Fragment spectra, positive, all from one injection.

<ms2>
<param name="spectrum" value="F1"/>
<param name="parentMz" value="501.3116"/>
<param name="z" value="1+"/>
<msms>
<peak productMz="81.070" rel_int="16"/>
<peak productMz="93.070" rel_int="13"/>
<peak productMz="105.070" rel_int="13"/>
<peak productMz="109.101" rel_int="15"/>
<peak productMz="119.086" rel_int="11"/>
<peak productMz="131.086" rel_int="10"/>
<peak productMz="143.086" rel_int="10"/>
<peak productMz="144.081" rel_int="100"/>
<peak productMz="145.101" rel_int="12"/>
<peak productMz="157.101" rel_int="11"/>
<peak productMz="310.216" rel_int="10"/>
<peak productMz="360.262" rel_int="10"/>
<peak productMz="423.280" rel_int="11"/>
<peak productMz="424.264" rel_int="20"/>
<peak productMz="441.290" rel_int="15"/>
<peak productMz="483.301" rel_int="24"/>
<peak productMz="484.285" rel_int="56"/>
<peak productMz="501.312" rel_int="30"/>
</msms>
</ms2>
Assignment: Best ion formula, uncertain: C32H41N2O3+. Eluted at 9.7 min.
Assigned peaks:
- 501.312 = precursor
- 484.285 = C32H38NO3+ loss of NH3
- 483.301 = C32H39N2O2+ loss of H2O
- 441.290 = C30H37N2O+ loss of C2H4O2
- 424.264 = C30H34NO+ loss of C2H7NO2
- 423.280 = C30H35N2+ loss of C2H6O3
- 310.216 = C21H28NO+
- 157.101 = C12H13+
- 145.101 = C11H13+
- 144.081 = C10H10N+
- 143.086 = C11H11+
- 131.086 = C10H11+
- 119.086 = C9H11+
- 109.101 = C8H13+
- 105.070 = C8H9+
- 93.070 = C7H9+
- 81.070 = C6H9+

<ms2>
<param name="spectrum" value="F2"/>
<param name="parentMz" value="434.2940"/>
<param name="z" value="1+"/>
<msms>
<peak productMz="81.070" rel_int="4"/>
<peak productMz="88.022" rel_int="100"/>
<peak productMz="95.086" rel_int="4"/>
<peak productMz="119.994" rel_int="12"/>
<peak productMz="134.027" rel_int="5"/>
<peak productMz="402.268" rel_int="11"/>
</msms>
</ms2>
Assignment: Best ion formula, uncertain: C22H44NO5S+. Eluted at 9.7 min.
Assigned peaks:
- 402.268 = C21H40NO4S+ loss of CH4O
- 134.027 = C4H8NO2S+
- 119.994 = C2H2NO5+
- 88.022 = C3H6NS+

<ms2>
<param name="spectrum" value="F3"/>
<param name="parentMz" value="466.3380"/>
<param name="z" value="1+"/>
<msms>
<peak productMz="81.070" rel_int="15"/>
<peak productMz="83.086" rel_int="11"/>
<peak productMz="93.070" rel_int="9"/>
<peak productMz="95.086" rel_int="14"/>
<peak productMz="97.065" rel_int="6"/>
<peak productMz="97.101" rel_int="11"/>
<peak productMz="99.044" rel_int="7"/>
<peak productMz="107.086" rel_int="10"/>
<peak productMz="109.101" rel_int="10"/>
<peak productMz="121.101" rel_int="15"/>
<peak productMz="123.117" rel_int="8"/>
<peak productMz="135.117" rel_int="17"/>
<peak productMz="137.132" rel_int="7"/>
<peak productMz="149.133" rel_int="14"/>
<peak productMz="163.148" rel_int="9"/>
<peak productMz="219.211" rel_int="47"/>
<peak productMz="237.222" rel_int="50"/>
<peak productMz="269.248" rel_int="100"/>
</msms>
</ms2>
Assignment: Likely formula C23H44O8 ([M+NH4]+, ion C23H48NO8+). Class: Fatty Acyls. Eluted at 9.8 min.
Assigned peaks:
- 269.248 = C17H33O2+
- 237.222 = C16H29O+
- 219.211 = C16H27+
- 163.148 = C12H19+
- 149.133 = C11H17+
- 137.132 = C10H17+
- 135.117 = C10H15+
- 123.117 = C9H15+
- 121.101 = C9H13+
- 109.101 = C8H13+
- 107.086 = C8H11+
- 99.044 = C5H7O2+
- 97.101 = C7H13+
- 97.065 = C6H9O+
- 95.086 = C7H11+
- 93.070 = C7H9+
- 83.086 = C6H11+
- 81.070 = C6H9+

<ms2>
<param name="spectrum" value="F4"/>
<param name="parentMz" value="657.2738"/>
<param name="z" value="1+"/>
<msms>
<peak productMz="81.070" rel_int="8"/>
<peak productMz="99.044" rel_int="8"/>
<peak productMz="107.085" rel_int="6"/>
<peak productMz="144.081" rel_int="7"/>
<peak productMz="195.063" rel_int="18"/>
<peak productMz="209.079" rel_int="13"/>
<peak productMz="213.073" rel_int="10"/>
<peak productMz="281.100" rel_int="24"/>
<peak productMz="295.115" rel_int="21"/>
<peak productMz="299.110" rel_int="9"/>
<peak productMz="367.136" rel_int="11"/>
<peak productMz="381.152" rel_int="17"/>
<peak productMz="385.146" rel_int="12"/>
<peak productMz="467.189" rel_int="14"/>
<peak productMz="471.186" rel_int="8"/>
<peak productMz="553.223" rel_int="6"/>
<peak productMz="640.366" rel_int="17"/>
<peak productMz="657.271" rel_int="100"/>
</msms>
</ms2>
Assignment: Likely formula C29H46O15 ([M+Na]+, ion C29H46NaO15+). Class: Carboxylic acids and derivatives. Eluted at 9.7 min.
Assigned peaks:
- 657.271 = precursor
- 467.189 = C21H32NaO10+
- 381.152 = C17H26NaO8+
- 367.136 = C16H24NaO8+
- 299.110 = C12H20NaO7+
- 295.115 = C13H20NaO6+
- 281.100 = C12H18NaO6+
- 213.073 = C8H14NaO5+
- 209.079 = C9H14NaO4+
- 195.063 = C8H12NaO4+
- 107.085 = C8H11+
- 99.044 = C5H7O2+
- 81.070 = C6H9+

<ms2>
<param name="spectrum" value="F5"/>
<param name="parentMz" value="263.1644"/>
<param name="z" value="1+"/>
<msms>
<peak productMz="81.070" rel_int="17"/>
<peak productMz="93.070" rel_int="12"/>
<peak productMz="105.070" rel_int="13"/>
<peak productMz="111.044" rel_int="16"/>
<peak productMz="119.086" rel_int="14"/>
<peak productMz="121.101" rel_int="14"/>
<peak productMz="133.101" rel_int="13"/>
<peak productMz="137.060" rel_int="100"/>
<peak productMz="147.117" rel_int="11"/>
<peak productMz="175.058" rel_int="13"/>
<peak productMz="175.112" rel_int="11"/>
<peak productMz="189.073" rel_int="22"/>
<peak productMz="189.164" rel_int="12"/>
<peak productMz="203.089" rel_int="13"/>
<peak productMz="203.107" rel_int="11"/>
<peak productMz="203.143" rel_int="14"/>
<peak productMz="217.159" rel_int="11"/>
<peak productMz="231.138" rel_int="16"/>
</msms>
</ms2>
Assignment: Composition C16H23O3+; not identified further. Eluted at 9.7 min.
Assigned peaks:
- 231.138 = C15H19O2+ loss of CH4O
- 217.159 = C15H21O+ loss of CH2O2
- 203.143 = C14H19O+ loss of C2H4O2
- 203.107 = C13H15O2+ loss of C3H8O
- 189.164 = C14H21+ loss of C2H2O3
- 175.112 = C12H15O+ loss of C4H8O2
- 147.117 = C11H15+
- 137.060 = C8H9O2+
- 133.101 = C10H13+
- 121.101 = C9H13+
- 119.086 = C9H11+
- 111.044 = C6H7O2+
- 105.070 = C8H9+
- 93.070 = C7H9+
- 81.070 = C6H9+

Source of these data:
Source given for the study: environmental samples
Mass spectrometer: Q Exactive
Setting: coral reef, Moorea
Material: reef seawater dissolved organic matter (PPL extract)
Extract: solid-phase extraction (PPL)
Dataset: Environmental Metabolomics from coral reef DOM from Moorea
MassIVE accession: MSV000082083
